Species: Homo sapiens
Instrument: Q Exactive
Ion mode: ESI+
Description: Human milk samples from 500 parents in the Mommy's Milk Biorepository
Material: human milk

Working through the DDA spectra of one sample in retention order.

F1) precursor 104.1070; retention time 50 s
dominant at m/z 104.1070 [C5H14NO+ precursor].
minor at m/z 60.0813 [C3H10N+ loss of C2H4O].
trace at m/z 57.0341 [C3H5O+ loss of C2H9N] 58.0656 [C3H8N+ loss of C2H6O] 59.0689 60.0449 [C2H6NO+ loss of C3H8] 75.1000 85.0286 86.0601 87.0440 97.0077.
-> Ion formula C5H14NO+; adduct and structure open. May be an in-source fragment.

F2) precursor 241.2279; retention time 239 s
dominant at m/z 73.0400 [C2H5N2O+] 241.2273 [C14H29N2O+ precursor].
minor at m/z 61.0401 69.0702 [C5H9+] 81.0337 [C5H5O+] 83.0858 [C6H11+] 100.1121 [C6H14N+] 113.0598.
trace at m/z 55.0547 [C4H7+] 57.0705 [C4H9+] 67.0547 [C5H7+] 76.1114 76.9778 77.8967 80.0498 [C5H6N+] 86.0965 [C5H12N+] 93.0702 [C7H9+] 95.0856 [C7H11+] 106.9231 134.0256 146.8774 160.9909 197.0711.
-> Ion formula C14H29N2O+; adduct and structure open.

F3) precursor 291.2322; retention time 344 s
dominant at m/z 85.0650 [C5H9O+].
major at m/z 129.0547.
minor at m/z 113.0599 [C6H9O2+] 199.1480 255.2115 [C19H27+ loss of 2 H2O] 273.2215 [C19H29O+ loss of H2O].
trace at m/z 60.0313 71.0859 [C5H11+] 81.0701 [C6H9+] 85.1014 [C6H13+] 110.8685 147.1168 [C11H15+] 162.9092 194.9545 196.8484 291.2312 [C19H31O2+ precursor].
-> C19H31O2+; most likely C19H30O2 as [M+H]+. No structure assigned.
Ranked candidates for C19H30O2 [M+H]+: androst-5-en-3beta,17beta-diol, CC12CCC(O)CC1=CCC1C2CCC2(C)C(O)CCC12: 0.25; Cetadiol, CC12CCC3C(CC=C4CC(O)CCC43C)C1CC(O)C2: 0.12; CC12CC(=O)CC1CCC1C2CCC2(C)C1CCC2(C)O: 0.07; something else: 0.56

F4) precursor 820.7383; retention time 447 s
dominant at m/z 81.0701 [C6H9+] 95.0856 [C7H11+] 521.4564 [C33H61O4+].
major at m/z 57.0704 [C4H9+] 67.0546 [C5H7+] 69.0702 [C5H9+] 71.0858 [C5H11+] 83.0857 [C6H11+] 109.1012 [C8H13+] 523.4714 [C33H63O4+].
minor at m/z 55.0548 [C4H7+] 79.0545 [C6H7+] 85.1013 [C6H13+] 93.0698 [C7H9+] 97.1013 [C7H13+] 111.1169 [C8H15+] 121.1013 [C9H13+] 123.1168 [C9H15+] 135.1169 [C10H15+] 183.1743 [C12H23O+] 265.2528 [C18H33O+] 522.4604 524.4752 547.4724 [C35H63O4+] 549.4868 [C35H65O4+] 603.5378.
trace at m/z 107.0855 [C8H11+] 137.1325 [C10H17+] 149.1325 [C11H17+] 151.1483 [C11H19+] 165.1637 [C12H21+] 257.2112 [C15H29O3+] 519.4416 [C33H59O4+] 548.4752 575.5044 [C37H67O4+] 577.5194 [C37H69O4+].
-> C51H98NO6+; most likely C51H94O6 as [M+NH4]+. No structure assigned.
